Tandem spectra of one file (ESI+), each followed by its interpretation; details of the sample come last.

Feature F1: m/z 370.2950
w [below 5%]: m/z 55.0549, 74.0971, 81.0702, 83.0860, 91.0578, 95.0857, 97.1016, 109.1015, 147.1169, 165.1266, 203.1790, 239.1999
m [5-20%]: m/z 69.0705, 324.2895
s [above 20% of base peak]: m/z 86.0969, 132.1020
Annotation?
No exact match. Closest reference: FA 14:1 amide of leucine ([M+H]+ 340.2846), shifted by +30.0106 (+CH2O). (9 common, 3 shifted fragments) Formula C21H39NO4, [M+H]+. Observed at 9.6 min.

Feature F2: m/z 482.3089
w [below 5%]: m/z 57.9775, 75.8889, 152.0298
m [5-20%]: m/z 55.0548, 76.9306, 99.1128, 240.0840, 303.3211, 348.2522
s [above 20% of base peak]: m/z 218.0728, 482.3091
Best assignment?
No confident match or formula. Observed at 9.7 min.

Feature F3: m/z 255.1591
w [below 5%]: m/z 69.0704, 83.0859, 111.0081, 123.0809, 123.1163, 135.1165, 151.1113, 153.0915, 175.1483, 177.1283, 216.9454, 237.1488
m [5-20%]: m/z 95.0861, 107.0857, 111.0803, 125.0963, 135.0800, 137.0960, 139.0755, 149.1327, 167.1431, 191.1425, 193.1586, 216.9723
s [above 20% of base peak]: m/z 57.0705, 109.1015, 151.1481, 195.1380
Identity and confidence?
Ion C14H23O4+, likely [M+H]+ of C14H22O4; structure open. Observed at 9.7 min.

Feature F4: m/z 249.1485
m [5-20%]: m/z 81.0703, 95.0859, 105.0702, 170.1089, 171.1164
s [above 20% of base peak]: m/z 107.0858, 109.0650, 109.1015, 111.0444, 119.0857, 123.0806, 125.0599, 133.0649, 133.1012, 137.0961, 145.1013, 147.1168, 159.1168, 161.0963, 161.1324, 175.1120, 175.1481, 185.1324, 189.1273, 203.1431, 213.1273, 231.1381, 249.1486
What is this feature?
Ion C15H21O3+, likely [M+H]+ of C15H20O3; structure open. Observed at 9.7 min.

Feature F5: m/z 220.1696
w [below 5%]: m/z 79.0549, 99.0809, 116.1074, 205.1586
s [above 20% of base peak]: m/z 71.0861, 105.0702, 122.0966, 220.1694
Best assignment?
Ion C14H22NO+, likely [M+H]+ of C14H21NO; structure open. Likely class: Fatty Acyls. Observed at 9.8 min.
Candidates for C14H21NO [M+H]+, with the chance of each: 3-methyl-N-(2-phenylethyl)pentanamide, CCC(C)CC(=O)NCCc1ccccc1: 13% | Phenylethylamide 219.2, CCCCCC(=O)NCCc1ccccc1: 9% | something else: 78%

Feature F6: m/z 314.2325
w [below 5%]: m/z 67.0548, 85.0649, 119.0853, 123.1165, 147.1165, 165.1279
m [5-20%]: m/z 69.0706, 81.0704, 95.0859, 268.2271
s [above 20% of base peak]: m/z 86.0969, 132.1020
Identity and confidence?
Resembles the [M+H]+ spectrum of FA 12:1 amide of leucine (m/z 312.2533); the precursor differs by +O -CH2. (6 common, 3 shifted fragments) Formula C17H31NO4, [M+H]+. Observed at 9.9 min.

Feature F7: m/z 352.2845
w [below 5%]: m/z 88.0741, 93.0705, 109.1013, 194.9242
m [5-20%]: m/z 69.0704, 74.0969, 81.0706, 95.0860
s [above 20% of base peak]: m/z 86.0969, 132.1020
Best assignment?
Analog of FA 13:1 amide of leucine; mass difference +26.0157, +C2H2. 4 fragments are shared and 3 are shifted. That gives C21H37NO3 ([M+H]+). Likely change: C2H2 more (two carbons and a double bond). The link is tentative. Observed at 9.9 min.

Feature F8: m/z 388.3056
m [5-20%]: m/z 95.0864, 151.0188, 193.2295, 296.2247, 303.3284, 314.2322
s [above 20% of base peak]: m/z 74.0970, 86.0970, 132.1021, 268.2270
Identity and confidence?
The ion is C21H42NO5+. Likely class: Carboxylic acids and derivatives. Observed at 9.9 min.

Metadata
Organism: Calothrix sp. PCC 6303
Acquired on: Q Exactive HF
Study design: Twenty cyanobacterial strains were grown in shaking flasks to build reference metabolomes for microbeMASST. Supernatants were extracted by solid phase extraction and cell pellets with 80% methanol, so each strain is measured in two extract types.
Preparation in this study: Shaking flask cultures centrifuged; supernatant extracted by SPE, cell pellet extracted with 80% methanol; Q Exactive HF non-targeted LC-MS/MS.
Material: culture supernatant
Extract: solid phase extraction
Setting: shaking flask culture
Project: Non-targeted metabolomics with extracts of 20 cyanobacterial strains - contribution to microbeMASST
